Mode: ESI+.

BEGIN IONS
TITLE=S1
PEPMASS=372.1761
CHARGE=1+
354.166 35 C16H24N3O6+ (H2O lost)
301.121 28 C16H17N2O4+ (H9NO3 lost)
269.129 84
255.135 28 C12H19N2O4+ (C4H7NO3 lost)
237.124 51 C12H17N2O3+ (C4H9NO4 lost)
215.140 33 C10H19N2O3+ (C6H7NO4 lost)
211.108 76 C10H15N2O3+ (C6H11NO4 lost)
175.120 27
165.103 26 C9H13N2O+
154.087 76 C8H12NO2+
130.087 51 C6H12NO2+
122.061 30 C7H8NO+
110.072 26 C5H8N3+
96.045 35 C5H6NO+
86.097 100 C5H12N+
84.082 29 C5H10N+
72.082 43 C4H10N+
70.066 72 C4H8N+
END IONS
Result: Level 4: C16H25N3O7 | [M+H]+. Retention 6.2 min.

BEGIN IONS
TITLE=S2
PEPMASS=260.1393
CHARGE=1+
260.141 45 C14H18N3O2+ (precursor)
214.108 5
165.103 100 C9H13N2O+ (C5H5NO lost)
157.134 8
96.045 11 C5H6NO+ (C9H12N2O lost)
86.097 7 C5H12N+ (C9H6N2O2 lost)
END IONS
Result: Likely formula C14H17N3O2 ([M+H]+, ion C14H18N3O2+). Estimated probability 0.74. Retention 6.2 min.

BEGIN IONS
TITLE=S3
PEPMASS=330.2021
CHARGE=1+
312.148 12
282.133 4
266.139 5 C14H20NO4+ (CH8N2O lost)
227.103 7 C10H15N2O4+ (C5H13NO lost)
217.119 45 C9H17N2O4+ (C6H11NO lost)
215.140 20 C10H19N2O3+ (C5H9NO2 lost)
199.108 5 C9H15N2O3+ (C6H13NO2 lost)
187.145 49 C9H19N2O2+ (C6H9NO3 lost)
187.110 4
183.150 5 C10H19N2O+ (C5H9NO4 lost)
142.123 15 C8H16NO+ (C7H12N2O4 lost)
116.071 100 C5H10NO2+
96.045 8 C5H6NO+
86.097 58 C5H12N+
84.045 7 C4H6NO+
74.061 5 C3H8NO+
72.082 5 C4H10N+
70.066 29 C4H8N+
END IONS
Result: Composition C15H28N3O5+; not identified further. Possibly formed in the source. Estimated probability 1.00. Retention 6.2 min.

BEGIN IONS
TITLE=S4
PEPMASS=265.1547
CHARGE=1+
265.155 78 C14H21N2O3+ (precursor)
248.129 76 C14H18NO3+ (NH3 lost)
206.118 16 C12H16NO2+ (C2H5NO lost)
188.107 7 C12H14NO+ (C2H7NO2 lost)
178.087 59 C10H12NO2+ (C4H9NO lost)
164.107 14 C10H14NO+ (C4H7NO2 lost)
152.071 6 C8H10NO2+ (C6H11NO lost)
146.097 5 C10H12N+ (C4H9NO3 lost)
134.097 100 C9H12N+ (C5H9NO3 lost)
124.076 7 C7H10NO+ (C7H11NO2 lost)
122.097 10 C8H12N+ (C6H9NO3 lost)
110.072 6
105.070 96 C8H9+ (C6H12N2O3 lost)
97.029 7 C5H5O2+ (C9H16N2O lost)
96.045 5 C5H6NO+ (C9H15NO2 lost)
86.097 6 C5H12N+ (C9H9NO3 lost)
81.034 6 C5H5O+ (C9H16N2O2 lost)
70.066 13 C4H8N+ (C10H13NO3 lost)
END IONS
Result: Composition C14H21N2O3+; not identified further. Possibly formed in the source. Estimated probability 0.98. Retention 6.2 min.

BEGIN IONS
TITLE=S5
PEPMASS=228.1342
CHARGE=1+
211.108 67 C10H15N2O3+ (NH3 lost)
210.075 5
183.113 67 C9H15N2O2+ (CH3NO lost)
182.081 4 C9H12NO3+ (CH6N2 lost)
169.098 19 C8H13N2O2+ (C2H5NO lost)
155.118 5 C8H15N2O+ (C2H3NO2 lost)
151.087 5 C8H11N2O+ (C2H7NO2 lost)
146.061 5 C9H8NO+ (CH10N2O2 lost)
141.103 7 C7H13N2O+ (C3H5NO2 lost)
116.071 100 C5H10NO2+ (C5H8N2O lost)
86.097 74 C5H12N+ (C5H6N2O3 lost)
84.045 11 C4H6NO+ (C6H12N2O2 lost)
72.082 32 C4H10N+ (C6H8N2O3 lost)
70.066 11 C4H8N+ (C6H10N2O3 lost)
END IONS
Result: Composition C10H18N3O3+; not identified further. Class: Carboxylic acids and derivatives. Estimated probability 0.95. Retention 6.2 min.

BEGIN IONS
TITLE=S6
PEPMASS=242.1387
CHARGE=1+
225.160 36
224.092 12
197.162 4
197.129 25
196.130 5
184.061 5 C8H10NO4+ (C4H10 lost)
153.091 14 C9H13O2+ (C3H7NO2 lost)
142.050 7 C6H8NO3+ (C6H12O lost)
126.055 28 C6H8NO2+ (C6H12O2 lost)
124.040 7 C6H6NO2+ (C6H14O2 lost)
111.045 100 C6H7O2+ (C6H13NO2 lost)
102.056 6 C4H8NO2+ (C8H12O2 lost)
99.045 20 C5H7O2+ (C7H13NO2 lost)
86.097 58 C5H12N+ (C7H8O4 lost)
84.082 5 C5H10N+ (C7H10O4 lost)
84.045 6 C4H6NO+ (C8H14O3 lost)
83.061 4
83.050 16 C5H7O+ (C7H13NO3 lost)
END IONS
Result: Likely formula C12H19NO4 ([M+H]+, ion C12H20NO4+). Class: Carboxylic acids and derivatives. Estimated probability 1.00. Retention 6.2 min.

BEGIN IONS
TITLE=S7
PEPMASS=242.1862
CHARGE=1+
242.186 21 C12H24N3O2+ (precursor)
225.160 43 C12H21N2O2+ (NH3 lost)
224.092 13
197.129 30 C10H17N2O2+ (C2H7N lost)
196.131 5
196.096 5
153.091 15 C9H13O2+ (C3H11N3 lost)
142.050 8
126.055 23 C6H8NO2+ (C6H16N2 lost)
124.040 9 C6H6NO2+ (C6H18N2 lost)
111.045 100 C6H7O2+ (C6H17N3 lost)
102.056 8 C4H8NO2+ (C8H16N2 lost)
99.045 15 C5H7O2+ (C7H17N3 lost)
86.097 79 C5H12N+ (C7H12N2O2 lost)
84.082 5 C5H10N+ (C7H14N2O2 lost)
84.045 8 C4H6NO+ (C8H18N2O lost)
83.050 17 C5H7O+ (C7H17N3O lost)
70.066 5 C4H8N+ (C8H16N2O2 lost)
END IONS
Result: Best ion formula, uncertain: C12H24N3O2+. Estimated probability 0.72. Retention 6.2 min.

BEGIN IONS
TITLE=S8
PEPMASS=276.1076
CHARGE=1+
258.139 10
230.140 16
189.123 7
145.061 5
143.058 6
132.102 9
127.039 100 C6H7O3+ (C5H11NO4 lost)
117.066 4
111.045 4 C6H7O2+ (C5H11NO5 lost)
110.072 5
109.029 26 C6H5O2+ (C5H13NO5 lost)
86.097 15
81.034 4 C5H5O+ (C6H13NO6 lost)
73.029 5 C3H5O2+
72.082 10
70.066 11
60.045 5
END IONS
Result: Composition C11H18NO7+; not identified further. Estimated probability 0.97. Retention 6.2 min.

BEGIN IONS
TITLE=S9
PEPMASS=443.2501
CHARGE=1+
425.207 9
281.151 9 C14H21N2O4+ (C6H14N2O3 lost)
263.140 10 C14H19N2O3+ (C6H16N2O4 lost)
247.129 28 C10H19N2O5+ (C10H16N2O2 lost)
231.098 10 C9H15N2O5+
199.144 9
197.129 95 C10H17N2O2+
173.093 20 C7H13N2O3+
171.149 10 C9H19N2O+
169.134 100 C9H17N2O+
156.077 20 C6H10N3O2+
148.061 16 C5H10NO4+
144.102 19 C7H14NO2+
116.071 9 C5H10NO2+
110.072 16 C5H8N3+
86.097 25 C5H12N+
72.082 34 C4H10N+
70.066 98 C4H8N+
END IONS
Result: Likely formula C20H34N4O7 ([M+H]+, ion C20H35N4O7+). Estimated probability 0.98. Retention 6.2 min.

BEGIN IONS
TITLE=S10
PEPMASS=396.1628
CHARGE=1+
378.163 17
308.114 55 C15H18NO6+ (C2H9NaO2 lost)
301.142 14 C16H22NaO4+ (CH5NO4 lost)
286.108 27 C16H16NO4+ (CH11NaO4 lost)
284.144 13
267.135 22
251.140 58
248.093 27
234.113 77 C13H16NO3+ (C4H11NaO5 lost)
233.129 15
221.129 70
216.103 100 C13H14NO2+ (C4H13NaO6 lost)
156.078 19
136.040 26 C7H6NO2+
111.045 26 C6H7O2+
110.072 14
72.082 26 C4H10N+
70.066 24 C4H8N+
END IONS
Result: Composition C17H27NNaO8+; not identified further. This ion alone may not settle the call. Estimated probability 0.94. Retention 6.2 min.

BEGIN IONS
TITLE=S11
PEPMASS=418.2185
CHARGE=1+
400.142 4
334.148 5
256.119 7 C12H18NO5+ (C6H14N2O3 lost)
247.131 6
243.171 22 C12H23N2O3+ (C6H9NO5 lost)
194.082 5 C10H12NO3+
158.118 14 C8H16NO2+
148.061 5 C5H10NO4+
144.102 100 C7H14NO2+
130.087 5 C6H12NO2+
110.072 6 C5H8N3+
86.097 8 C5H12N+
81.034 5 C5H5O+
72.082 15 C4H10N+
70.066 13 C4H8N+
END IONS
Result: Likely formula C18H31N3O8 ([M+H]+, ion C18H32N3O8+). Estimated probability 0.93. Retention 6.2 min.

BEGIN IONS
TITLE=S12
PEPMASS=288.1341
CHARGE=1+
271.107 13
270.125 74 C15H16N3O2+ (H2O lost)
228.114 25 C13H14N3O+ (C2H4O2 lost)
187.087 7 C11H11N2O+ (C4H7NO2 lost)
185.072 100 C11H9N2O+ (C4H9NO2 lost)
145.106 17
144.102 28 C7H14NO2+ (C8H4N2O lost)
129.075 65
128.071 85 C6H10NO2+ (C9H8N2O lost)
116.071 9 C5H10NO2+ (C10H8N2O lost)
111.045 13 C6H7O2+ (C9H11N3O lost)
110.072 8 C5H8N3+ (C10H10O3 lost)
108.045 15 C6H6NO+ (C9H12N2O2 lost)
97.029 7 C5H5O2+ (C10H13N3O lost)
86.097 11 C5H12N+
81.034 9 C5H5O+
72.082 16 C4H10N+
70.066 21 C4H8N+
END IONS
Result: Composition C15H18N3O3+; not identified further. Estimated probability 0.98. Retention 6.2 min.

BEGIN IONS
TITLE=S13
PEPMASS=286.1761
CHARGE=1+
268.145 6
241.156 5 C12H21N2O3+ (CH3NO lost)
183.092 31 C12H11N2+ (CH13NO4 lost)
173.093 24 C7H13N2O3+ (C6H11NO lost)
144.102 25 C7H14NO2+ (C6H10N2O2 lost)
128.071 100 C6H10NO2+ (C7H14N2O2 lost)
116.071 23 C5H10NO2+ (C8H14N2O2 lost)
115.040 8 C5H7O3+ (C8H17N3O lost)
113.035 8 C4H5N2O2+ (C9H19NO2 lost)
97.029 8 C5H5O2+ (C8H19N3O2 lost)
86.097 13 C5H12N+
72.082 4 C4H10N+
70.066 10 C4H8N+
END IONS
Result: Likely formula C13H23N3O4 ([M+H]+, ion C13H24N3O4+). Estimated probability 0.98. Retention 6.2 min.

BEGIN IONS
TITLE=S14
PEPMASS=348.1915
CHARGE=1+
348.193 43 C18H26N3O4+ (precursor)
302.187 100 C17H24N3O2+ (CH2O2 lost)
302.141 21
285.077 7
259.145 66 C15H19N2O2+ (C3H7NO2 lost)
239.104 16 C11H15N2O4+ (C7H11N lost)
231.150 6 C14H19N2O+ (C4H7NO3 lost)
175.087 7 C10H11N2O+ (C8H15NO3 lost)
169.050 6 C8H9O4+ (C10H17N3 lost)
147.092 6 C9H11N2+
111.045 11 C6H7O2+
110.072 21 C5H8N3+
90.056 9 C3H8NO2+
86.097 28 C5H12N+
84.082 10 C5H10N+
72.082 11 C4H10N+
70.066 15 C4H8N+
69.071 6 C5H9+
END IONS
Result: Best ion formula, uncertain: C18H26N3O4+. Estimated probability 0.84. Retention 6.2 min.

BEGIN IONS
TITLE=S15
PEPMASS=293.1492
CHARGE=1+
293.151 100 C15H21N2O4+ (precursor)
275.140 5 C15H19N2O3+ (H2O lost)
275.104 9
247.109 3 C13H15N2O3+ (C2H6O lost)
169.070 3
168.066 4 C8H10NO3+ (C7H11NO lost)
164.106 3
152.107 5 C9H14NO+ (C6H7NO3 lost)
139.087 10 C7H11N2O+ (C8H10O3 lost)
120.081 5 C8H10N+ (C7H11NO4 lost)
116.071 11 C5H10NO2+ (C10H11NO2 lost)
114.056 16 C5H8NO2+ (C10H13NO2 lost)
110.072 3
96.045 13 C5H6NO+ (C10H15NO3 lost)
86.097 4 C5H12N+
84.082 3 C5H10N+
83.050 3 C5H7O+
70.066 14 C4H8N+
END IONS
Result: Composition C15H21N2O4+; not identified further. Estimated probability 0.97. Retention 6.2 min.

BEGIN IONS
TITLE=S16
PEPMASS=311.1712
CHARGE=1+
245.129 8
197.129 6 C10H17N2O2+ (C4H6N2O2 lost)
169.134 15 C9H17N2O+ (C5H6N2O3 lost)
156.077 100 C6H10N3O2+ (C8H13NO2 lost)
128.107 10 C7H14NO+ (C7H9N3O3 lost)
120.081 7 C8H10N+ (C6H13N3O4 lost)
116.071 5 C5H10NO2+ (C9H13N3O2 lost)
110.072 39 C5H8N3+
86.097 10 C5H12N+
70.066 13 C4H8N+
END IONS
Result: Likely formula C14H22N4O4 ([M+H]+, ion C14H23N4O4+). Class: Carboxylic acids and derivatives. Estimated probability 0.95. Retention 6.2 min.

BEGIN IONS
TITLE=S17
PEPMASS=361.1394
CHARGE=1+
361.141 56 C18H21N2O6+ (precursor)
317.115 5 C16H17N2O5+ (C2H4O lost)
232.098 4 C13H14NO3+ (C5H7NO3 lost)
216.124 10
200.184 14
199.181 6
144.102 18 C7H14NO2+
136.076 4 C8H10NO+
136.040 100 C7H6NO2+
116.071 5 C5H10NO2+
110.072 7
96.045 9 C5H6NO+
87.100 12
86.097 36 C5H12N+
72.082 7 C4H10N+
70.066 13 C4H8N+
END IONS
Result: Best ion formula, uncertain: C18H21N2O6+. Estimated probability 0.72. Retention 6.2 min.

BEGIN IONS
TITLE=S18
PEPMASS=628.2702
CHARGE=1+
628.264 23
610.262 5
253.130 100
245.113 6
235.120 74 C11H15N4O2+
207.125 13 C10H15N4O+
156.077 62 C6H10N3O2+
136.076 42 C8H10NO+
116.071 8 C5H10NO2+
110.072 28 C5H8N3+
102.055 4 C4H8NO2+
86.097 7 C5H12N+
85.029 4 C4H5O2+
84.045 5 C4H6NO+
72.081 4 C4H10N+
70.066 87 C4H8N+
END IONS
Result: Likely formula C29H37N7O9 ([M+H]+, ion C29H38N7O9+). Estimated probability 0.98. Retention 6.3 min.

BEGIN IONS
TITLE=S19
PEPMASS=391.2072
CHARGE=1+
373.197 10
355.187 70 C17H27N2O6+ (2 H2O lost)
337.177 11 C17H25N2O5+ (3 H2O lost)
325.139 5
307.166 100 C16H23N2O4+ (CH8O4 lost)
301.120 20
249.160 6 C14H21N2O2+ (C3H10O6 lost)
248.150 8 C11H22NO5+ (C6H9NO3 lost)
242.104 5 C11H16NO5+ (C6H15NO3 lost)
230.139 53 C11H20NO4+ (C6H11NO4 lost)
229.156 16 C11H21N2O3+ (C6H10O5 lost)
212.128 7 C11H18NO3+ (C6H13NO5 lost)
164.107 7 C10H14NO+
145.106 6
144.102 12 C7H14NO2+
116.071 18 C5H10NO2+
86.097 12 C5H12N+
70.066 10 C4H8N+
END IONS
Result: Likely formula C17H30N2O8 ([M+H]+, ion C17H31N2O8+). Estimated probability 0.96. Retention 6.3 min.
Possible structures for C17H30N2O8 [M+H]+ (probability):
CC(C)CC(NCC(=O)C(O)C(O)C(O)CO)C(=O)N1CCCC1C(=O)O (in silico): 15%
none of these: 85%

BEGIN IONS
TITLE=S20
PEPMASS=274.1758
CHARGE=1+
228.066 8
175.108 28 C7H15N2O3+ (C5H9NO lost)
157.134 4 C8H17N2O+ (C4H7NO3 lost)
157.098 16 C7H13N2O2+ (C5H11NO2 lost)
156.078 4 C6H10N3O2+ (C6H14O2 lost)
150.055 7 C8H8NO2+ (C4H16N2O2 lost)
144.102 4 C7H14NO2+ (C5H10N2O2 lost)
143.082 5 C6H11N2O2+ (C6H13NO2 lost)
132.102 5 C6H14NO2+ (C6H10N2O2 lost)
129.103 13 C6H13N2O+ (C6H11NO3 lost)
118.087 9 C5H12NO2+ (C7H12N2O2 lost)
115.087 10 C5H11N2O+ (C7H13NO3 lost)
110.072 5 C5H8N3+ (C7H16O4 lost)
86.097 8 C5H12N+ (C7H12N2O4 lost)
72.082 100 C4H10N+
70.066 4 C4H8N+
55.055 5 C4H7+
END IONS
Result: Likely formula C12H23N3O4 ([M+H]+, ion C12H24N3O4+). Estimated probability 0.97. Retention 6.3 min.
Possible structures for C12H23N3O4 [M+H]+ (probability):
Val-Gly-Val, CC(C)C(N)C(=O)NCC(=O)NC(C(=O)O)C(C)C: 39%
Gly-Val-Val, CC(C)C(NC(=O)C(NC(=O)CN)C(C)C)C(=O)O: 4%
none of these: 57%

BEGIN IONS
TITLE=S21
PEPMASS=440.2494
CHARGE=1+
325.187 26
297.182 42 C15H25N2O4+ (C5H9N3O2 lost)
296.100 28 C11H14N5O5+ (C9H20O lost)
266.089 44 C10H12N5O4+ (C10H22O2 lost)
249.160 41 C14H21N2O2+ (C6H13N3O4 lost)
230.116 19
213.088 21 C9H13N2O4+
211.145 34 C11H19N2O2+
198.113 27 C10H16NO3+
195.114 19 C10H15N2O2+
183.150 48 C10H19N2O+
177.056 22 C10H9O3+
156.077 49 C6H10N3O2+
116.071 30 C5H10NO2+
110.072 43 C5H8N3+
86.097 31 C5H12N+
72.082 40 C4H10N+
70.066 100 C4H8N+
END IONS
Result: Likely formula C20H33N5O6 ([M+H]+, ion C20H34N5O6+). Estimated probability 1.00. Retention 6.3 min.

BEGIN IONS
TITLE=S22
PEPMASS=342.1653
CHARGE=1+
342.168 100 C15H24N3O6+ (precursor)
325.141 10 C15H21N2O6+ (NH3 lost)
324.153 24
297.137 18
279.134 19 C14H19N2O4+ (CH5NO2 lost)
278.151 25 C14H20N3O3+ (CH2O2 + H2O lost)
265.120 8 C13H17N2O4+ (C2H7NO2 lost)
245.114 32 C10H17N2O5+ (C5H7NO lost)
210.112 12
181.097 9
116.072 9 C5H10NO2+
110.072 13 C5H8N3+
97.029 11 C5H5O2+
86.097 36 C5H12N+
84.082 8 C5H10N+
81.034 8 C5H5O+
72.082 15 C4H10N+
70.066 50 C4H8N+
END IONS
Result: Likely formula C15H23N3O6 ([M+H]+, ion C15H24N3O6+). Estimated probability 0.91. Retention 6.3 min.

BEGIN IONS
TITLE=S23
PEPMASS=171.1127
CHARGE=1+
171.113 92 C8H15N2O2+ (precursor)
143.118 37 C7H15N2O+ (CO lost)
126.092 27 C7H12NO+ (CH3NO lost)
100.076 8 C5H10NO+ (C3H5NO lost)
98.097 23 C6H12N+ (C2H3NO2 lost)
72.082 100 C4H10N+ (C4H5NO2 lost)
END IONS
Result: Composition C8H15N2O2+; not identified further. Class: Carboxylic acids and derivatives. Estimated probability 1.00. Retention 6.3 min.

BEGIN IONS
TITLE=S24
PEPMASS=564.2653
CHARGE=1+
449.204 11 C21H29N4O7+ (C5H9NO2 lost)
431.194 13 C21H27N4O6+ (C5H11NO3 lost)
413.185 13
401.206 22 C17H29N4O7+ (C9H9NO2 lost)
362.172 14 C18H24N3O5+
286.140 22 C12H20N3O5+
268.130 37 C12H18N3O4+
261.124 48 C14H17N2O3+
233.129 53 C13H17N2O2+
203.103 45 C8H15N2O4+
199.108 23 C9H15N2O3+
185.093 19 C8H13N2O3+
181.098 16 C9H13N2O2+
171.077 11 C7H11N2O3+
136.076 37 C8H10NO+
116.071 61 C5H10NO2+
84.045 13 C4H6NO+
70.066 100 C4H8N+
END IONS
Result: Likely formula C26H37N5O9 ([M+H]+, ion C26H38N5O9+). Class: Polypeptides. Estimated probability 1.00. Retention 6.3 min.
Possible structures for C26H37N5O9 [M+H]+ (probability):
CC(O)C(NC(=O)C1CCCN1C(=O)C(N)Cc1ccc(O)cc1)C(=O)NC(CO)C(=O)N1CCCC1C(=O)O (in silico): 10%
none of these: 90%

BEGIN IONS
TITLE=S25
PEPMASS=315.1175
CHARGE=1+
315.121 5 C13H19N2O7+ (precursor)
183.113 100 C9H15N2O2+ (C4H4O5 lost)
165.103 14 C9H13N2O+ (C4H6O6 lost)
153.103 34 C8H13N2O+ (C5H6O6 lost)
135.092 10 C8H11N2+ (C5H8O7 lost)
122.061 8 C7H8NO+ (C6H11NO6 lost)
116.071 7 C5H10NO2+ (C8H9NO5 lost)
85.029 8 C4H5O2+
73.029 8 C3H5O2+
72.082 5 C4H10N+
70.066 4 C4H8N+
57.034 5 C3H5O+
END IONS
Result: Composition C13H19N2O7+; not identified further. Estimated probability 0.97. Retention 6.3 min.
Possible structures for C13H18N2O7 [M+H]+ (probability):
2-(4-ethoxy-2-nitroanilino)oxane-3,4,5-triol, CCOc1ccc(NC2OCC(O)C(O)C2O)c([N+](=O)[O-])c1: 28%
none of these: 72%

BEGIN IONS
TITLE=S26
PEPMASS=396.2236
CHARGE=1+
396.224 5 C18H30N5O5+ (precursor)
255.146 20 C11H19N4O3+ (C7H11NO2 lost)
251.140 11 C13H19N2O3+ (C5H11N3O2 lost)
237.136 7 C11H17N4O2+ (C7H13NO3 lost)
216.103 12 C13H14NO2+ (C5H16N4O3 lost)
156.077 100 C6H10N3O2+
110.072 29 C5H8N3+
72.082 43 C4H10N+
70.066 6 C4H8N+
END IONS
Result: Likely formula C18H29N5O5 ([M+H]+, ion C18H30N5O5+). Estimated probability 1.00. Retention 6.3 min.

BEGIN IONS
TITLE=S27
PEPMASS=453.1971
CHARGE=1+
453.194 12
213.124 100 C10H17N2O3+
116.071 15 C5H10NO2+
84.045 5 C4H6NO+
70.066 60 C4H8N+
END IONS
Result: Composition C20H29N4O8+; not identified further. Estimated probability 0.97. Retention 6.3 min.

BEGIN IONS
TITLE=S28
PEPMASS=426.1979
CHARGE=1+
408.181 6
280.105 5 C11H14N5O4+ (C7H14O3 lost)
279.134 9
271.104 25 C10H15N4O5+ (C8H13NO2 lost)
253.155 13 C13H21N2O3+ (C5H7N3O4 lost)
253.094 9 C10H13N4O4+ (C8H15NO3 lost)
251.141 5 C13H19N2O3+ (C5H9N3O4 lost)
209.129 9 C11H17N2O2+
183.113 8 C9H15N2O2+
156.077 92 C6H10N3O2+
154.087 5 C8H12NO2+
116.071 5 C5H10NO2+
110.072 100 C5H8N3+
96.045 6 C5H6NO+
86.097 8 C5H12N+
84.045 6 C4H6NO+
72.082 38 C4H10N+
70.066 27 C4H8N+
END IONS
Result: Likely formula C18H27N5O7 ([M+H]+, ion C18H28N5O7+). Class: Polypeptides. Estimated probability 0.99. Retention 6.3 min.

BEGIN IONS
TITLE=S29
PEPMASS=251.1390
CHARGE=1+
251.140 95 C13H19N2O3+ (precursor)
234.110 9
233.129 100 C13H17N2O2+ (H2O lost)
233.043 5
215.118 4 C13H15N2O+ (2 H2O lost)
203.118 29 C12H15N2O+ (CH4O2 lost)
174.116 6
137.060 7 C8H9O2+ (C5H10N2O lost)
86.097 4 C5H12N+ (C8H7NO3 lost)
70.066 7 C4H8N+ (C9H11NO3 lost)
END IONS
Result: Composition C13H19N2O3+; not identified further. Estimated probability 1.00. Retention 6.3 min.

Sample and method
Source given for the study: cereal vinegar sediment (food)
MS platform: Q Exactive HF-X
Study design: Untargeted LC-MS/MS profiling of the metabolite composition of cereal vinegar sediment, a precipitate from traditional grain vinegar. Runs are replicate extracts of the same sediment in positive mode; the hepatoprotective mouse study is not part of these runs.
Material: cereal vinegar sediment
Method: positive mode, HSS T3, Q Exactive HF-X
Extract: 80% methanol
Data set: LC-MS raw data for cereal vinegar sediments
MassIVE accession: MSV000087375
